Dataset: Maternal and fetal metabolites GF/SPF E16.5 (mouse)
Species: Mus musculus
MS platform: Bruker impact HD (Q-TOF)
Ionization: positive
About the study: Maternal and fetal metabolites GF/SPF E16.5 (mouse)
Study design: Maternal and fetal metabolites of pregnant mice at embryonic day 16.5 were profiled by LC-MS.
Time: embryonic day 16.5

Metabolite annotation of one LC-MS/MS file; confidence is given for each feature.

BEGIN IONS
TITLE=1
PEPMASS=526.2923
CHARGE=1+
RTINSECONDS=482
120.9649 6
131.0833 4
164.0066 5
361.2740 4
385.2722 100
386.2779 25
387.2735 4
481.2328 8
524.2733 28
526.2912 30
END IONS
Fragments are those of a lysophosphatidylethanolamine. Mass fits LPE 22:6, C27H44NO7P, as [M+H]+.
Fragment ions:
  526.2912 = precursor
  481.2328 = C25H38O7P+ loss of C2H7N
  385.2722 = C25H37O3+
  361.2740 = C23H37O3+

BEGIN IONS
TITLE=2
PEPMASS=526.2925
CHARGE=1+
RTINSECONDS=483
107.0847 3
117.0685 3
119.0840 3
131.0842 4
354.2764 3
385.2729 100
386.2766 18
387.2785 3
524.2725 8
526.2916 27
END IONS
Level 3: LPE 22:6 | C27H44NO7P | [M+H]+.
Fragment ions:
  526.2916 = precursor
  385.2729 = C25H37O3+

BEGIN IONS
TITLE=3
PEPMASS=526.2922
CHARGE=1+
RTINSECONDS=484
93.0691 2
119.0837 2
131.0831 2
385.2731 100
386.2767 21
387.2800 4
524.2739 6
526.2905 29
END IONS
Level 3: LPE 22:6 | C27H44NO7P | [M+H]+.
Fragment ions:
  526.2905 = precursor
  385.2731 = C25H37O3+

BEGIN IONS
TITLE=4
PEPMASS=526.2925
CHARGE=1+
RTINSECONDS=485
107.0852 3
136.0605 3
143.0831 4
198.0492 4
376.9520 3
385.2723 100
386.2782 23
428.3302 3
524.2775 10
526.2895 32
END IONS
[M+H]+ of LPE 22:6, C27H44NO7P (rule-based lipid annotation).
Fragment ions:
  526.2895 = precursor
  385.2723 = C25H37O3+

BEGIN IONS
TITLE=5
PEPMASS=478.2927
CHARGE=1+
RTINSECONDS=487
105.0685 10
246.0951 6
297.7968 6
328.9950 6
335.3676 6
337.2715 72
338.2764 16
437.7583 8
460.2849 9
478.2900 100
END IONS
[M+H]+ of LPE 18:2, C23H44NO7P (rule-based lipid annotation).
Fragment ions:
  478.2900 = precursor
  337.2715 = C21H37O3+
  105.0685 = C8H9+

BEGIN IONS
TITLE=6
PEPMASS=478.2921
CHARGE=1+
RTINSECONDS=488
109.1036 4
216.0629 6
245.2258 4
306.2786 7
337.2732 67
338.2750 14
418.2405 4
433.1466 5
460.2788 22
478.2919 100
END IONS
[M+H]+ of LPE 18:2, C23H44NO7P (rule-based lipid annotation).
Fragment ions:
  478.2919 = precursor
  460.2788 = C23H43NO6P+ loss of H2O
  337.2732 = C21H37O3+
  306.2786 = C20H36NO+
  245.2258 = C18H29+
  216.0629 = C5H15NO6P+

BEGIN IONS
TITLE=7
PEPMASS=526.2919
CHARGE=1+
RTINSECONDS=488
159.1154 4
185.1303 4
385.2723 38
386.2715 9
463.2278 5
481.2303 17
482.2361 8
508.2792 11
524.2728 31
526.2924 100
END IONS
Fragments are those of a lysophosphatidylethanolamine. Mass fits LPE 22:6, C27H44NO7P, as [M+H]+. Double-bond position and branching are not determined.
Fragment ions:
  526.2924 = precursor
  508.2792 = C27H43NO6P+ loss of H2O
  481.2303 = C25H38O7P+ loss of C2H7N
  385.2723 = C25H37O3+
  159.1154 = C12H15+

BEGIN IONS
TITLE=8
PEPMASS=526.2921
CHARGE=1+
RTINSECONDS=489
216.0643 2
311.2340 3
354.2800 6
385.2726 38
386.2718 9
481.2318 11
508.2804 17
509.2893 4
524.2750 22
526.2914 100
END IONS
lysophosphatidylethanolamine; LPE 22:6; C27H44NO7P; [M+H]+.
Fragment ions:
  526.2914 = precursor
  508.2804 = C27H43NO6P+ loss of H2O
  481.2318 = C25H38O7P+ loss of C2H7N
  385.2726 = C25H37O3+
  354.2800 = C24H36NO+
  216.0643 = C12H10NO3+

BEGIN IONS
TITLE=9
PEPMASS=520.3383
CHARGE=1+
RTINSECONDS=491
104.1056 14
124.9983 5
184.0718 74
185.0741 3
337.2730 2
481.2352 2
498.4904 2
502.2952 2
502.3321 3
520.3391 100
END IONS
Fragments are those of a lysophosphatidylcholine. Mass fits LPC 18:2, C26H50NO7P, as [M+H]+. Double-bond position and branching are not determined.
Fragment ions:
  520.3391 = precursor
  184.0718 = C5H15NO4P+
  124.9983 = C2H6O4P+
  104.1056 = C5H14NO+

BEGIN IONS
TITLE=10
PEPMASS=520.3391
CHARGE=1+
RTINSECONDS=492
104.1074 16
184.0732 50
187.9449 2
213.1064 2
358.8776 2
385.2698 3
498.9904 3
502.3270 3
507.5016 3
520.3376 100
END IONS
Fragments are those of a lysophosphatidylcholine. Mass fits LPC 18:2, C26H50NO7P, as [M+H]+.
Fragment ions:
  520.3376 = precursor
  502.3270 = C26H49NO6P+ loss of H2O
  184.0732 = C5H15NO4P+
  104.1074 = C5H14NO+

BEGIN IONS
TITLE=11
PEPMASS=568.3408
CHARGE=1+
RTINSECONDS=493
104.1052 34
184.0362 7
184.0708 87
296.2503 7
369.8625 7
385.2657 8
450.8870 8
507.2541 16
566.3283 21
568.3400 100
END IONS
LPC 22:6, C30H50NO7P, [M+H]+; lysophosphatidylcholine by its class-specific fragments.
Fragment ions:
  568.3400 = precursor
  184.0362 = C4H11NO5P+

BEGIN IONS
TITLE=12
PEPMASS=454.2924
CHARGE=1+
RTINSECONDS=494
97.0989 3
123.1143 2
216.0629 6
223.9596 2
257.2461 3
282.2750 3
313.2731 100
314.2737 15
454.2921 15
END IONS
[M+H]+ of LPE 16:0, C21H44NO7P (rule-based lipid annotation). The spectrum gives chain length, not branching or attachment site.
Fragment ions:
  313.2731 = C19H37O3+
  216.0629 = C5H15NO6P+

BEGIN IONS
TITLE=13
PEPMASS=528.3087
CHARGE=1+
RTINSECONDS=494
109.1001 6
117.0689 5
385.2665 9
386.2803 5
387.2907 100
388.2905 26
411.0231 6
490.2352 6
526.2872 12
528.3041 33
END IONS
Level 3: LPE 22:5 | C27H46NO7P | [M+H]+.
Fragment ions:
  528.3041 = precursor
  387.2907 = C25H39O3+
  386.2803 = C21H41NO3P+
  117.0689 = C9H9+
  109.1001 = C8H13+

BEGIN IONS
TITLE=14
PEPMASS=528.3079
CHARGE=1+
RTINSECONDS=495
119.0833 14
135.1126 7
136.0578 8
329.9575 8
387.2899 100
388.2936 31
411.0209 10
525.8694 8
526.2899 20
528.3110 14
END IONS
[M+H]+ of LPE 22:5, C27H46NO7P (rule-based lipid annotation).
Fragment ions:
  528.3110 = precursor
  387.2899 = C25H39O3+

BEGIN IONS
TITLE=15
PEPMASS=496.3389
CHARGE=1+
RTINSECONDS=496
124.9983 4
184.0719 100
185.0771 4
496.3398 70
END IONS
Ion formula C24H51NO7P+; adduct and structure open.
Fragment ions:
  496.3398 = precursor
  184.0719 = C5H15NO4P+

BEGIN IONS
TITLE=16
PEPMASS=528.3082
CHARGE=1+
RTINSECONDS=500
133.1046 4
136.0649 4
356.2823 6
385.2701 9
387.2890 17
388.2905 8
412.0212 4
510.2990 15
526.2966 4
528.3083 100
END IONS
lysophosphatidylethanolamine; LPE 22:5; C27H46NO7P; [M+H]+.
Fragment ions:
  528.3083 = precursor
  510.2990 = C27H45NO6P+ loss of H2O
  387.2890 = C25H39O3+

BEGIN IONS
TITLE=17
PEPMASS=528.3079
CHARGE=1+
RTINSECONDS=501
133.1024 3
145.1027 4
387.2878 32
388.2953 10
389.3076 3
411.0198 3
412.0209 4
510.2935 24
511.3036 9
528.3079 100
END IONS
Lipid: LPE 22:5 (C27H46NO7P, [M+H]+).
Fragment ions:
  528.3079 = precursor
  511.3036 = C27H46NO6P+•
  510.2935 = C27H45NO6P+ loss of H2O
  388.2953 = C21H43NO3P+
  387.2878 = C25H39O3+

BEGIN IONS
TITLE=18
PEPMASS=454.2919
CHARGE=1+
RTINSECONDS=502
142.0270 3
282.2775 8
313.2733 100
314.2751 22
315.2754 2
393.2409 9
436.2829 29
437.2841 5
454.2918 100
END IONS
Fragments are those of a lysophosphatidylethanolamine. Mass fits LPE 16:0, C21H44NO7P, as [M+H]+.
Fragment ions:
  454.2918 = precursor
  436.2829 = C21H43NO6P+ loss of H2O
  393.2409 = C19H38O6P+ loss of C2H7NO
  313.2733 = C19H37O3+
  282.2775 = C18H36NO+

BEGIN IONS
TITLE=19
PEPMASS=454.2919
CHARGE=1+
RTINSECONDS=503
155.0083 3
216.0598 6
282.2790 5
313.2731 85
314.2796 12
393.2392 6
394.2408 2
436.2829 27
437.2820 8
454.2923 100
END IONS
Fragments are those of a lysophosphatidylethanolamine. Mass fits LPE 16:0, C21H44NO7P, as [M+H]+.
Fragment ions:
  454.2923 = precursor
  436.2829 = C21H43NO6P+ loss of H2O
  393.2392 = C19H38O6P+ loss of C2H7NO
  313.2731 = C19H37O3+
  282.2790 = C18H36NO+

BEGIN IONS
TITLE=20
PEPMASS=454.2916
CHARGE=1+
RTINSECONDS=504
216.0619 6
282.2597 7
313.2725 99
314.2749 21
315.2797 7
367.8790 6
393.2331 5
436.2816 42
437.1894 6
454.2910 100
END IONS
lysophosphatidylethanolamine; LPE 16:0; C21H44NO7P; [M+H]+.
Fragment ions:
  454.2910 = precursor
  436.2816 = C21H43NO6P+ loss of H2O
  313.2725 = C19H37O3+
  216.0619 = C5H15NO6P+

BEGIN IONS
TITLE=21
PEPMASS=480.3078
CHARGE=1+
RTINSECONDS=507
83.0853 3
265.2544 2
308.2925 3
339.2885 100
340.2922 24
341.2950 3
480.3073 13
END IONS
lysophosphatidylethanolamine; LPE 18:1; C23H46NO7P; [M+H]+.
Fragment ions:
  480.3073 = precursor
  339.2885 = C21H39O3+

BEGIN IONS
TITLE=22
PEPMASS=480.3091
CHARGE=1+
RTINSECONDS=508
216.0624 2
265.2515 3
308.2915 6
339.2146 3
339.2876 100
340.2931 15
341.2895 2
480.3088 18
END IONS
Level 3: LPE 18:1 | C23H46NO7P | [M+H]+.
Fragment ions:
  480.3088 = precursor
  339.2876 = C21H39O3+

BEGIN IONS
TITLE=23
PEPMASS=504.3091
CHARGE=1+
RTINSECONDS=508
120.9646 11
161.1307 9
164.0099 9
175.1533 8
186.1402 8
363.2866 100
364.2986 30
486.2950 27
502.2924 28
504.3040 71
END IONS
[M+H]+ of LPE 20:3, C25H46NO7P (rule-based lipid annotation).
Fragment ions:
  504.3040 = precursor
  486.2950 = C25H45NO6P+ loss of H2O
  364.2986 = C19H43NO3P+
  363.2866 = C23H39O3+
  164.0099 = C4H7NO4P+

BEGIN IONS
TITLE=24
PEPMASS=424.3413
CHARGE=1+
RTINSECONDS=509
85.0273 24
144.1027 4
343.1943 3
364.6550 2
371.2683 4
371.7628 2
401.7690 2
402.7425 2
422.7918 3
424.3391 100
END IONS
Ion formula C25H46NO4+; adduct and structure open. Likely class: Fatty Acyls.
Fragment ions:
  424.3391 = precursor
  85.0273 = C4H5O2+

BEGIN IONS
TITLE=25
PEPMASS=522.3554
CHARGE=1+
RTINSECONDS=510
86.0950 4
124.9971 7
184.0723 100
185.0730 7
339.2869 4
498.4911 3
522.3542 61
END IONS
Ion formula C26H53NO7P+; adduct and structure open.
Fragment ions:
  522.3542 = precursor
  184.0723 = C5H15NO4P+
  86.0950 = C5H12N+

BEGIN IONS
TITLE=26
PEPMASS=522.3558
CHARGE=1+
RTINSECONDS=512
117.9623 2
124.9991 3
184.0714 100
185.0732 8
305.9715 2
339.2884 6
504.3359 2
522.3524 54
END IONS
Ion formula C26H53NO7P+; adduct and structure open.
Fragment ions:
  522.3524 = precursor
  339.2884 = C21H39O3+
  184.0714 = C5H15NO4P+

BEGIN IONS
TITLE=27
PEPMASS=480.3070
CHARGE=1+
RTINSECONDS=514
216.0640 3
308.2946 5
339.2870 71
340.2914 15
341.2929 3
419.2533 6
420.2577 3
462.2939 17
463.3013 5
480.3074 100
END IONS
Lipid: LPE 18:1 (C23H46NO7P, [M+H]+).
Fragment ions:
  480.3074 = precursor
  462.2939 = C23H45NO6P+ loss of H2O
  419.2533 = C21H40O6P+ loss of C2H7NO
  339.2870 = C21H39O3+
  308.2946 = C20H38NO+

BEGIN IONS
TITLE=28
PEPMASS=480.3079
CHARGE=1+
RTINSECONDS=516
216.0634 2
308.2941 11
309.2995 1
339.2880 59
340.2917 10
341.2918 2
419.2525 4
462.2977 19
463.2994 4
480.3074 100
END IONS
Fragments are those of a lysophosphatidylethanolamine. Mass fits LPE 18:1, C23H46NO7P, as [M+H]+.
Fragment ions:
  480.3074 = precursor
  462.2977 = C23H45NO6P+ loss of H2O
  419.2525 = C21H40O6P+ loss of C2H7NO
  339.2880 = C21H39O3+
  308.2941 = C20H38NO+

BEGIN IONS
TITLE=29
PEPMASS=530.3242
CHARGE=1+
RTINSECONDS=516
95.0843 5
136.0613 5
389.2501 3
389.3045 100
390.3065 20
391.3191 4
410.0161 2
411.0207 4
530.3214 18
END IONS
Lipid: LPE 22:4 (C27H48NO7P, [M+H]+).
Fragment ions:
  530.3214 = precursor
  391.3191 = C25H43O3+
  389.3045 = C25H41O3+
  95.0843 = C7H11+

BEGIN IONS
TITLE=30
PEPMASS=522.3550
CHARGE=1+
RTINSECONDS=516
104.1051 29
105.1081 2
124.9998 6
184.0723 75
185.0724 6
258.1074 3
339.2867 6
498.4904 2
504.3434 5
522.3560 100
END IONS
Ion formula C26H53NO7P+; adduct and structure open. Likely class: Glycerophospholipids.
Fragment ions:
  522.3560 = precursor
  504.3434 = C26H51NO6P+ loss of H2O
  339.2867 = C21H39O3+
  184.0723 = C5H15NO4P+
  124.9998 = C2H6O4P+

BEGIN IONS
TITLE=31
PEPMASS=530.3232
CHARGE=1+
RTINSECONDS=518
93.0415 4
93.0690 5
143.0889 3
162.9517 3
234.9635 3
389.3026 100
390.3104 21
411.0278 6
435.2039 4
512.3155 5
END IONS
Lipid: LPE 22:4 (C27H48NO7P, [M+H]+).
Fragment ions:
  512.3155 = C27H47NO6P+ loss of H2O
  390.3104 = C21H45NO3P+
  389.3026 = C25H41O3+
  93.0690 = C7H9+

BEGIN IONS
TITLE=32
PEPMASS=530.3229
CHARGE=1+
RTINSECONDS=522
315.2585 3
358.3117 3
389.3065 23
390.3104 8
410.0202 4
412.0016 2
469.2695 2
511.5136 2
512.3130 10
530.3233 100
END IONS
Lipid: LPE 22:4 (C27H48NO7P, [M+H]+).
Fragment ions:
  530.3233 = precursor
  512.3130 = C27H47NO6P+ loss of H2O
  469.2695 = C25H42O6P+ loss of C2H7NO
  389.3065 = C25H41O3+
  358.3117 = C24H40NO+

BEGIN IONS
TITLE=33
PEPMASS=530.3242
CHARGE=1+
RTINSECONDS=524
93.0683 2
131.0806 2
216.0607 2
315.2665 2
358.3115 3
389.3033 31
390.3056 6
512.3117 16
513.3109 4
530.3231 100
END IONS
Lipid LPE 22:4 (C27H48NO7P, [M+H]+); chains and positions are not fixed.
Fragment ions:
  530.3231 = precursor
  512.3117 = C27H47NO6P+ loss of H2O
  389.3033 = C25H41O3+
  358.3115 = C24H40NO+
  315.2665 = C22H35O+

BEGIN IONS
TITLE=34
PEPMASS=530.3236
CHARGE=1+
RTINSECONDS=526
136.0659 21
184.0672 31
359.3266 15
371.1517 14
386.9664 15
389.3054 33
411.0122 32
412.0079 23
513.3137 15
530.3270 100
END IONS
Fragments are those of a lysophosphatidylethanolamine. Mass fits LPE 22:4, C27H48NO7P, as [M+H]+.
Fragment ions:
  530.3270 = precursor
  389.3054 = C25H41O3+

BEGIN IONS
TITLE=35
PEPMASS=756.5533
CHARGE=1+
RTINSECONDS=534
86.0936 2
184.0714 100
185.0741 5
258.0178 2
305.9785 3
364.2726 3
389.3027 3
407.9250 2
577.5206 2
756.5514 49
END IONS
Lipid: PC 34:3 (C42H78NO8P, [M+H]+).
Fragment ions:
  756.5514 = precursor
  184.0714 = C5H15NO4P+

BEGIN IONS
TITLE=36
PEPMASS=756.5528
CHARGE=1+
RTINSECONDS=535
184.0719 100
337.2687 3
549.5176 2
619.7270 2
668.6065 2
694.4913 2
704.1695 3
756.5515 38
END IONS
Lipid: PC 34:3 (C42H78NO8P, [M+H]+). Only the total of carbons and double bonds is known.
Fragment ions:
  756.5515 = precursor
  184.0719 = C5H15NO4P+

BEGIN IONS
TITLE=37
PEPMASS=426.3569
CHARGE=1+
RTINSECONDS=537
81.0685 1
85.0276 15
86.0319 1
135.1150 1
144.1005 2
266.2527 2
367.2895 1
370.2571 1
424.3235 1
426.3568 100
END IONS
Ion formula C25H48NO4+; adduct and structure open. Likely class: Fatty Acyls.
Fragment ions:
  426.3568 = precursor
  144.1005 = C7H14NO2+
  85.0276 = C4H5O2+
  81.0685 = C6H9+

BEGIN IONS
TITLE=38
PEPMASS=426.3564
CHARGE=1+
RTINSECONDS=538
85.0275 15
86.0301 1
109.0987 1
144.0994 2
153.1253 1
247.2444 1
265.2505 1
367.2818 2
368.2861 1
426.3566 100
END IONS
Ion formula C25H48NO4+; adduct and structure open. Likely class: Fatty Acyls.
Fragment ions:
  426.3566 = precursor
  367.2818 = C22H39O4+ loss of C3H9N
  265.2505 = C18H33O+
  85.0275 = C4H5O2+
